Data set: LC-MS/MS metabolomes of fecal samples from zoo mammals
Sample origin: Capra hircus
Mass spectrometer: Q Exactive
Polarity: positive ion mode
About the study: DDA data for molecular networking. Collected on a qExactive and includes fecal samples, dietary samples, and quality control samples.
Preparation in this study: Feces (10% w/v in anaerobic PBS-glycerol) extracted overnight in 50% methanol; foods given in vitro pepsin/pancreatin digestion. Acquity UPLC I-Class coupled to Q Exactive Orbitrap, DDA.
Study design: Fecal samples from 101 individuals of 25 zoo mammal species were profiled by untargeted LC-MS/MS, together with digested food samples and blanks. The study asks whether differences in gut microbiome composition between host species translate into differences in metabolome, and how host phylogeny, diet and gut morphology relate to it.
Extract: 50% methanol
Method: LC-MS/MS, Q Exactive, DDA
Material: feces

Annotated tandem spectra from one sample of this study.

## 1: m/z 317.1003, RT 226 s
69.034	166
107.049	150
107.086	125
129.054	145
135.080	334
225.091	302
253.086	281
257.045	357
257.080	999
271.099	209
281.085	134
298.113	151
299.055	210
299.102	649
Ion formula C17H17O6+; adduct and structure open. Confidence 0.99.
Peak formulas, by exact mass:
- 257.080 C15H13O4+ (loss of C2H4O2)
- 257.045 C14H9O5+ (loss of C3H8O)
- 253.086 C16H13O3+ (loss of CH2O2 + H2O)
- 225.091 C15H13O2+ (loss of C2H4O4)
- 135.080 C9H11O+
- 129.054 C6H9O3+
- 107.086 C8H11+
- 107.049 C7H7O+
- 69.034 C4H5O+

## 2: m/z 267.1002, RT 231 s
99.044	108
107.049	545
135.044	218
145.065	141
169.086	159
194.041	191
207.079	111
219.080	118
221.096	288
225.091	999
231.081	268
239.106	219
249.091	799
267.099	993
Unassigned.

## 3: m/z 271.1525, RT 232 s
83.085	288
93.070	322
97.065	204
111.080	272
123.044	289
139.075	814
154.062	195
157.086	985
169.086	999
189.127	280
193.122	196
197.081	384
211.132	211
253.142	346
Ion formula C14H23O5+; adduct and structure open. Confidence 0.93.
Peak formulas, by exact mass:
- 253.142 C14H21O4+ (loss of H2O)
- 211.132 C12H19O3+ (loss of C2H4O2)
- 197.081 C10H13O4+ (loss of C4H10O)
- 193.122 C12H17O2+ (loss of C2H6O3)
- 189.127 C13H17O+ (loss of CH6O4)
- 169.086 C9H13O3+
- 157.086 C8H13O3+
- 154.062 C8H10O3+•
- 139.075 C8H11O2+
- 123.044 C7H7O2+
- 111.080 C7H11O+
- 97.065 C6H9O+
- 93.070 C7H9+
- 83.085 C6H11+

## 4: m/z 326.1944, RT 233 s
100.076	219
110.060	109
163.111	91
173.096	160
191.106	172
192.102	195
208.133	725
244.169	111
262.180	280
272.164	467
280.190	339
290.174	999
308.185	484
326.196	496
Ion formula C17H28NO5+; adduct and structure open. Confidence 0.99.
Peak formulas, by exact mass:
- 326.196 C17H28NO5+ (precursor)
- 308.185 C17H26NO4+ (loss of H2O)
- 290.174 C17H24NO3+ (loss of 2 H2O)
- 280.190 C16H26NO3+ (loss of CH2O2)
- 272.164 C17H22NO2+ (loss of 3 H2O)
- 262.180 C16H24NO2+ (loss of CH2O2 + H2O)
- 244.169 C16H22NO+ (loss of CH6O4)
- 208.133 C12H18NO2+
- 192.102 C11H14NO2+
- 191.106 C12H15O2+
- 173.096 C12H13O+
- 163.111 C11H15O+
- 110.060 C6H8NO+
- 100.076 C5H10NO+

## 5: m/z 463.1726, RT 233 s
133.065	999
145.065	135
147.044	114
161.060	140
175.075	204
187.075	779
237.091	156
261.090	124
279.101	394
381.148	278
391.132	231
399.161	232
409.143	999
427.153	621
Ion formula probably C27H27O7+. Confidence 0.78.
Peak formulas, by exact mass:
- 427.153 C27H23O5+ (loss of 2 H2O)
- 409.143 C27H21O4+ (loss of 3 H2O)
- 391.132 C27H19O3+ (loss of H8O4)
- 381.148 C26H21O3+ (loss of CH6O4)
- 279.101 C18H15O3+
- 261.090 C18H13O2+
- 237.091 C16H13O2+
- 187.075 C12H11O2+
- 175.075 C11H11O2+
- 161.060 C10H9O2+
- 147.044 C9H7O2+
- 145.065 C10H9O+
- 133.065 C9H9O+

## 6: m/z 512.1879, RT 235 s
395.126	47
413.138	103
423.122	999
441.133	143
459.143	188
Unknown.

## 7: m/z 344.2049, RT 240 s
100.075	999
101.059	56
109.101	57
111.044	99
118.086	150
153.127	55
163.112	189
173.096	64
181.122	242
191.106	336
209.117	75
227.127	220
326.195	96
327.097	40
Ion C17H30NO6+, likely [M+H]+ of C17H29NO6; structure open. Confidence 0.72.
Peak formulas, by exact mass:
- 326.195 C17H28NO5+ (loss of H2O)
- 227.127 C12H19O4+
- 209.117 C12H17O3+
- 181.122 C11H17O2+
- 173.096 C12H13O+
- 163.112 C11H15O+
- 153.127 C10H17O+
- 118.086 C5H12NO2+
- 111.044 C6H7O2+
- 109.101 C8H13+
- 101.059 C5H9O2+
- 100.075 C5H10NO+

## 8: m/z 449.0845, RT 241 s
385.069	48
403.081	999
Ion formula C24H17O9+; adduct and structure open. Confidence 0.91.
Peak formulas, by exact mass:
- 403.081 C23H15O7+ (loss of CH2O2)
- 385.069 C23H13O6+ (loss of CH2O2 + H2O)
